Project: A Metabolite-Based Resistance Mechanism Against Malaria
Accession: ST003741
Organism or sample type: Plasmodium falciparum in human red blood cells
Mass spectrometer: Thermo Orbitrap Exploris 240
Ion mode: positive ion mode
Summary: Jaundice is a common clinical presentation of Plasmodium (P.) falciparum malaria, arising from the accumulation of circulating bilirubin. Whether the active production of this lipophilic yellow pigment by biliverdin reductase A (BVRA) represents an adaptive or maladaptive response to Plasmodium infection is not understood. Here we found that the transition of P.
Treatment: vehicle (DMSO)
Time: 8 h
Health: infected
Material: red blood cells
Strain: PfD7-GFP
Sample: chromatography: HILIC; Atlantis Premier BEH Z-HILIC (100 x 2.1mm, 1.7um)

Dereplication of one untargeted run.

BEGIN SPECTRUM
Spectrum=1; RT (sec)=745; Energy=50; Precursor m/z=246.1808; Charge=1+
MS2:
(57.057 2)
(58.065 35) "C3H8N+"
(59.073 6)
(60.081 9) "C3H10N+"
(82.065 6) "C5H8N+"
(84.081 15) "C5H10N+"
(85.052 2)
(98.096 3)
(100.076 100) "C5H10NO+"
(117.102 60) "C5H13N2O+"
(118.087 8) "C5H12NO2+"
(127.086 2)
(128.070 4)
(169.097 2)
(170.080 2)
(187.107 2)
(201.161 1)
(246.181 92) "C11H24N3O3+ precursor"
END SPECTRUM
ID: The ion is C11H24N3O3+. Class: Carboxylic acids and derivatives.
Candidates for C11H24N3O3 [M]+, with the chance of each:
C[N+](C)(C)CC(=O)NCCCCC(N)C(=O)O (0.22)
C[N+](C)(C)CC(=O)NC(CCCCN)C(=O)O (in silico) (0.12)
something else (0.66)

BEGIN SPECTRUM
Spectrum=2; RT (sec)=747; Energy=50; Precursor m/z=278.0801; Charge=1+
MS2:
(60.081 55) "C3H10N+"
(68.050 9) "C4H6N+"
(95.060 100) "C5H7N2+"
(111.055 12) "C5H7N2O+"
(139.049 8) "C6H7N2O2+"
(154.134 38) "C8H16N3+"
(198.124 28) "C9H16N3O2+ loss of SO3"
(278.079 36) "C9H16N3O5S+ precursor"
END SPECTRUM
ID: C9H16N3O5S+; most likely C9H16N3O5S as [M]+. No structure assigned. Class: Carboxylic acids and derivatives.
Candidates, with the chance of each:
C[N+](C)(C)C(Cc1cnc(S(=O)(=O)O)[nH]1)C(=O)[O-] as [M]+ (0.15)
C[N+](C)(C)C(Cc1cn(S(=O)(=O)O)cn1)C(=O)O as [M]+ (in silico) (0.09)
something else (0.76)

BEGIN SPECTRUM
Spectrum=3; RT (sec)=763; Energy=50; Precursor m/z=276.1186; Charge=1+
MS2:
(84.044 100) "C4H6NO+"
(101.071 8) "C4H9N2O+"
(102.055 8) "C4H8NO2+"
(130.050 76) "C5H8NO3+"
(147.077 20) "C5H11N2O3+"
(239.775 7)
END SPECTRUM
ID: The ion is C10H18N3O6+. Class: Carboxylic acids and derivatives.

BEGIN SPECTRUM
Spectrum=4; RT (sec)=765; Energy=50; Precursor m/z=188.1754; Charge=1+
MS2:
(58.065 7) "C3H8N+"
(72.044 4) "C3H6NO+"
(72.081 100) "C4H10N+ (piece *CCCCN)"
(82.110 3)
(86.096 2) "C5H12N+"
(100.076 79) "C5H10NO+ (piece *CCCNC(C)=O)"
(112.112 3) "C7H14N+ loss of C2H8N2O"
(114.091 3) "C6H12NO+ loss of C3H10N2"
(117.102 5) "C5H13N2O+ (piece *NCCCNC(C)=O)"
(120.977 3)
(171.149 14) "C9H19N2O+ loss of NH3"
(188.175 17) "C9H22N3O+ precursor"
END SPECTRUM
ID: [M+H]+ of N1-Acetylspermidine (C9H21N3O); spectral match. CC(=O)NCCCNCCCCN. Belongs to Organic acids and derivatives / Carboximidic acids and derivatives.

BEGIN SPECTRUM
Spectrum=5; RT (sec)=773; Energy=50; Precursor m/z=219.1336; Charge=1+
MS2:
(84.081 100) "C5H10N+"
(94.096 16)
(130.086 22) "C6H12NO2+ loss of C3H7NO2"
(162.112 20) "C7H16NO3+ loss of C2H3NO"
END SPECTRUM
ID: The ion is C9H19N2O4+. Class: Carboxylic acids and derivatives.

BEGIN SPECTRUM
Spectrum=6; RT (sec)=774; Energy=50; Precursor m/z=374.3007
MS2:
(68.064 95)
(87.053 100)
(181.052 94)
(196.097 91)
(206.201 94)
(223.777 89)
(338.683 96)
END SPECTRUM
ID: No annotation.

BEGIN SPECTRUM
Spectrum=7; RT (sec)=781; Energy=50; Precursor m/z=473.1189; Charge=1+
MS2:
(53.038 2)
(60.081 6) "C3H10N+"
(71.073 1)
(81.033 54) "C5H5O+"
(86.096 31) "C5H12N+"
(104.107 4)
(125.000 12) "C2H6O4P+"
(184.073 100) "C5H15NO4P+"
(184.131 3)
(246.029 13)
(264.099 52) "C10H19NO5P+"
(344.065 40) "C10H20NO8P2+"
END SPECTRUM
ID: C14H27N4O10P2+; most likely C14H26N4O10P2 as [M+H]+. No structure assigned. Class: Organooxygen compounds.
Candidates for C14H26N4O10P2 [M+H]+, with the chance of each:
C[N+](C)(C)CCOP(=O)(O)OP(=O)([O-])OCC1OC(n2ccc(N)nc2=O)CC1O (0.31)
something else (0.69)

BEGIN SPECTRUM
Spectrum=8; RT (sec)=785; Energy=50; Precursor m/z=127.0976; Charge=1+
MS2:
(43.029 22)
(51.062 9)
(68.050 20) "C4H6N+ loss of CH5N3"
(85.076 100) "C4H9N2+ loss of CH2N2"
(110.071 30) "C5H8N3+ loss of NH3"
(124.128 10)
(127.098 52) "C5H11N4+ precursor"
END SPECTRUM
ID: C5H11N4+; most likely C5H10N4 as [M+H]+. No structure assigned. Class: Organonitrogen compounds.
Candidates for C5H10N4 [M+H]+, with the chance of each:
2-(3-cyanopropyl)guanidine, N#CCCCN=C(N)N (0.50)
CC1CC=NN1C(=N)N (in silico) (0.03)
something else (0.47)

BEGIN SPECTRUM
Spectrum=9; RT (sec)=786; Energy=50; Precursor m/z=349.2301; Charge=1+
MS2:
(60.056 27)
(70.065 44) "C4H8N+"
(97.029 13) "C5H5O2+"
(97.082 9)
(116.071 17) "C5H10NO2+"
(130.098 8) "C5H12N3O+"
(137.045 100) "C5H5N4O+"
(175.119 94) "C6H15N4O2+"
END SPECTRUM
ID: The ion is C12H29N8O4+. Class: Carboxylic acids and derivatives.

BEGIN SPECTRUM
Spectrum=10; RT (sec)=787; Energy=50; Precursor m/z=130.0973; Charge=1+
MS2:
(41.038 15) "C3H5+ loss of C2H7N3O"
(48.996 8)
(57.070 85) "C4H9+ loss of CH3N3O"
(60.056 52)
(66.054 9)
(70.065 92) "C4H8N+ loss of CH4N2O"
(71.049 100) "C4H7O+ loss of CH5N3"
(74.096 38) "C4H12N+ loss of CN2O"
(77.111 8)
(78.036 9)
(84.044 12) "C4H6NO+ loss of CH6N2"
(84.081 48)
(88.076 12) "C4H10NO+ loss of CH2N2"
(130.097 76) "C5H12N3O+ precursor"
END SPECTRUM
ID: The ion is C5H12N3O+. Possibly formed in the source.

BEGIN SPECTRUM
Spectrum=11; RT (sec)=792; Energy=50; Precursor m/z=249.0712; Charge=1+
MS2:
(68.064 18)
(74.024 34) "C2H4NO2+"
(80.057 15)
(88.039 100) "C3H6NO2+"
(134.045 26) "C4H8NO4+"
END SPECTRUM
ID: The ion is C8H13N2O7+. Class: Carboxylic acids and derivatives.
Candidates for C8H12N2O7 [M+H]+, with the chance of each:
Aspartyl-Aspartate, NC(CC(=O)O)C(=O)NC(CC(=O)O)C(=O)O (0.11)
2-((S)-3-Amino-3-carboxypropanamido)succinic acid, NC(CC(=O)NC(CC(=O)O)C(=O)O)C(=O)O (0.04)
something else (0.85)

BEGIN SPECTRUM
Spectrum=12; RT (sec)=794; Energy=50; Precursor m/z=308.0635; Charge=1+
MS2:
(66.006 5)
(70.935 6)
(81.034 8) "C5H5O+"
(95.024 10) "C4H3N2O+"
(112.050 100) "C4H6N3O+"
END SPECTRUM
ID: C9H15N3O7P+; most likely C9H14N3O7P as [M+H]+. No structure assigned.
Candidates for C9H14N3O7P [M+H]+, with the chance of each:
2'-deoxycytidine 5'-monophosphate, Nc1ccn(C2CC(O)C(COP(=O)(O)O)O2)c(=O)n1 (0.21)
something else (0.79)

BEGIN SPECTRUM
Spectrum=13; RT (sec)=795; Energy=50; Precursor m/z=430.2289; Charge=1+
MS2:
(70.065 100) "C4H8N+"
(84.081 20) "C5H10N+"
(129.101 20)
(130.086 29) "C6H12NO2+"
(141.102 22) "C7H13N2O+"
(262.142 19)
END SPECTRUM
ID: C18H32N5O7+; most likely C18H31N5O7 as [M+H]+. No structure assigned. Class: Polypeptides.

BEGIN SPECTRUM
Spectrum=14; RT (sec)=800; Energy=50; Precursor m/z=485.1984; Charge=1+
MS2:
(72.081 6) "C4H10N+"
(83.060 7) "C4H7N2+"
(93.045 8) "C5H5N2+"
(95.060 12) "C5H7N2+"
(110.071 100) "C5H8N3+"
(138.066 4) "C6H8N3O+"
(164.118 29) "C9H14N3+"
(209.139 37) "C10H17N4O+"
(237.134 16) "C11H17N4O2+"
(384.966 3)
(468.974 3)
(485.196 4) "C19H29N6O9+ precursor"
END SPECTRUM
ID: C19H29N6O9+; most likely C19H28N6O9 as [M+H]+. No structure assigned. Class: Polypeptides.
Candidates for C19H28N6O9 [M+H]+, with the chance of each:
CC(C)C(NC(=O)C(N)Cc1cnc[nH]1)C(=O)NC(CC(=O)O)C(=O)NC(CC(=O)O)C(=O)O (in silico) (0.14)
something else (0.86)

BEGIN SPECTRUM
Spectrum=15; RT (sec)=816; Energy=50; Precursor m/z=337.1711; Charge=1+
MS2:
(60.056 19)
(70.065 100) "C4H8N+"
(72.081 23) "C4H10N+"
(97.028 13) "C5H5O2+"
(112.076 12) "C6H10NO+"
(112.087 14) "C5H10N3+"
(114.103 16) "C5H12N3+"
(124.039 21) "C6H6NO2+"
(125.043 21)
(128.070 7) "C6H10NO2+"
(130.098 13) "C5H12N3O+"
(158.092 14) "C6H12N3O2+"
(175.120 17)
(242.104 12)
(257.162 10)
(319.166 10)
(337.173 48) "C12H25N4O7+ precursor"
END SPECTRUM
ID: C12H25N4O7+; most likely C12H24N4O7 as [M+H]+. No structure assigned.
Candidates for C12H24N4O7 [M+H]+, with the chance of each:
NC(N)=NCCCC(NCC(=O)C(O)C(O)C(O)CO)C(=O)O (0.04)
N2-Fructopyranosylarginine, N=C(N)NCCCC(NCC1(O)OCC(O)C(O)C1O)C(=O)O (0.04)
NC(N)=NCCCC(N)C(=O)OCC1OC(O)C(O)C(O)C1O (0.04)
something else (0.88)

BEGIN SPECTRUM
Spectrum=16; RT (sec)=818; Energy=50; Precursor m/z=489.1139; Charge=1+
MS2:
(60.081 3) "C3H10N+ protonated trimethylamine"
(83.888 2)
(86.096 18) "C5H12N+"
(104.107 2) "C5H14NO+ choline"
(112.050 3) "C4H6N3O+ (piece *n1ccc(N)nc1=O)"
(125.000 11) "C2H6O4P+"
(184.052 2)
(184.073 100) "C5H15NO4P+ phosphocholine head group"
(184.094 3)
(226.081 2) "C9H12N3O4+ (piece *CC1OC(n2ccc(N)nc2=O)C(O)C1O)"
(261.771 2)
(264.039 46)
(264.075 2)
(280.095 2)
(360.062 8)
(378.073 2)
(467.733 2)
END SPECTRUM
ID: C14H27N4O11P2, seen as [M]+. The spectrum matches Citicoline, C[N+](C)(C)CCOP(=O)(O)OP(=O)(O)OCC1OC(n2ccc(N)nc2=O)C(O)C1O (MSI level 2). (Nucleosides, nucleotides, and analogues / Pyrimidine nucleotides)

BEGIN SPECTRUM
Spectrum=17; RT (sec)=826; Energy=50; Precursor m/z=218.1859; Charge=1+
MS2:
(58.044 19)
(65.089 19)
(81.960 24)
(84.081 100) "C5H10N+"
(112.112 49) "C7H14N+"
(144.102 48) "C7H14NO2+ loss of C3H10N2"
END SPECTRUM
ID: C10H24N3O2+; most likely C10H23N3O2 as [M+H]+. No structure assigned.
Candidates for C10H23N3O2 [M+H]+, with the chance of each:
Spermic acid 1, NCCCNCCCCNCCC(=O)O (0.35)
3-hydroxypropionyl spermidine, NCCCNCCCCNC(=O)CCO (0.04)
N-[4-(3-aminopropylamino)butyl]-2-methoxyacetamide, COCC(=O)NCCCCNCCCN (0.03)
something else (0.58)

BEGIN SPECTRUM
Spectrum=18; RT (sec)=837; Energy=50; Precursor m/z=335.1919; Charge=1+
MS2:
(74.060 65) "C3H8NO+"
(84.081 100) "C5H10N+"
(129.103 39) "C6H13N2O+"
(130.087 33) "C6H12NO2+"
(147.113 40) "C6H15N2O2+"
(161.093 18) "C6H13N2O3+"
(208.982 19)
(234.146 20)
END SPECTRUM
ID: C13H27N4O6+; most likely C13H26N4O6 as [M+H]+. No structure assigned. Class: Polypeptides.
Candidates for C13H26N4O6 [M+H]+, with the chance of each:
Thr-Ser-Lys, CC(O)C(N)C(=O)NC(CO)C(=O)NC(CCCCN)C(=O)O (0.46)
something else (0.54)

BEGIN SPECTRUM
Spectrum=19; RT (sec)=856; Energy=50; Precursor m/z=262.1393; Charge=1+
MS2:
(84.081 100) "C5H10N+"
(88.040 20) "C3H6NO2+"
(129.102 38) "C6H13N2O+"
(130.086 19) "C6H12NO2+"
(146.031 18)
(183.230 17)
(259.884 18)
END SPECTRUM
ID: C10H20N3O5+; most likely C10H19N3O5 as [M+H]+. No structure assigned. Class: Carboxylic acids and derivatives.
Candidates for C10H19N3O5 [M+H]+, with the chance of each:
Alpha-Aspartyl-lysine, NCCCCC(NC(=O)C(N)CC(=O)O)C(=O)O (0.13)
something else (0.87)

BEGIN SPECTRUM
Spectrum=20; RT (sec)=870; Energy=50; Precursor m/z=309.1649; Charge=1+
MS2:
(56.049 4) "C3H6N+"
(59.049 4)
(81.033 11) "C5H5O+"
(82.065 10) "C5H8N+"
(84.081 100) "C5H10N+"
(96.045 6) "C5H6NO+"
(110.060 8) "C6H8NO+"
(111.044 4) "C6H7O2+"
(128.071 32) "C6H10NO2+"
(130.087 23) "C6H12NO2+"
(147.112 3) "C6H15N2O2+"
(180.102 2) "C10H14NO2+"
(182.932 2)
(225.123 38) "C11H17N2O3+ loss of CH8O4"
(255.134 4) "C12H19N2O4+ loss of 3 H2O"
(273.143 17)
(291.156 6)
(309.166 4) "C12H25N2O7+ precursor"
END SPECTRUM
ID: C12H24N2O7, [M+H]+: fructosyl-lysine or an isomer (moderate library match). NC(CCCCNCC(=O)C(O)C(O)C(O)CO)C(=O)O. (Carboxylic acids and derivatives)

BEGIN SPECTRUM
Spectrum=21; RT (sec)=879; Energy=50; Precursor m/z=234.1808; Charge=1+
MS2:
(60.044 36) "C2H6NO+"
(72.081 100) "C4H10N+"
(84.081 89) "C5H10N+"
(110.036 17) "C6H6O2+•"
(129.102 33) "C6H13N2O+"
(130.086 32) "C6H12NO2+"
(145.082 14)
(146.081 56) "C6H12NO3+ loss of C4H12N2"
(147.112 17) "C6H15N2O2+ loss of C4H9NO"
(211.074 14)
(217.155 21) "C10H21N2O3+ loss of NH3"
(234.181 15) "C10H24N3O3+ precursor"
END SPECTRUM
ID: The ion is C10H24N3O3+.

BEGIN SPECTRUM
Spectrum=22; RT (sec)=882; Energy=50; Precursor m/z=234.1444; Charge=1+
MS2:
(60.044 54) "C2H6NO+"
(72.081 71) "C4H10N+"
(84.081 100) "C5H10N+"
(94.953 23)
(103.124 24) "C5H15N2+"
(129.102 57) "C6H13N2O+"
(130.086 57) "C6H12NO2+"
(146.081 51) "C6H12NO3+ loss of C3H8N2O"
(147.113 26) "C6H15N2O2+ loss of C3H5NO2"
(148.061 23) "C5H10NO4+ loss of C4H10N2"
(225.098 26)
END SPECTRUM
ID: C9H20N3O4+; most likely C9H19N3O4 as [M+H]+. No structure assigned. Class: Carboxylic acids and derivatives.

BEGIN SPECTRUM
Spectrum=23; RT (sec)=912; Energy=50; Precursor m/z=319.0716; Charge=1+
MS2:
(64.987 11) "HO4+"
(84.081 23) "C5H10N+"
(97.076 19) "C5H9N2+"
(112.099 67)
(120.011 16) "C3H6NO2S+"
(142.864 13)
(161.840 11)
(164.036 12)
(192.056 18)
(221.095 100) "C8H17N2O3S+ loss of H3PO4"
(319.074 20) "C8H20N2O7PS+ precursor"
END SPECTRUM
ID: C8H20N2O7PS+; most likely C8H19N2O7PS as [M+H]+. No structure assigned. Class: Organic phosphoric acids and derivatives.
Candidates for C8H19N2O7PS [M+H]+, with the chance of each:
O=P(O)(O)OCCN1CCN(CCS(=O)(=O)O)CC1 (in silico) (0.24)
something else (0.76)

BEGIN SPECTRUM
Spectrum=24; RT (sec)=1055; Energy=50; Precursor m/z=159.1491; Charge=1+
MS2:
(44.049 47) "C2H6N+"
(55.950 30)
(72.081 100) "C4H10N+ loss of C4H9NO"
(131.118 37) "C6H15N2O+ loss of C2H4"
END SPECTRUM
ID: The ion is C8H19N2O+.
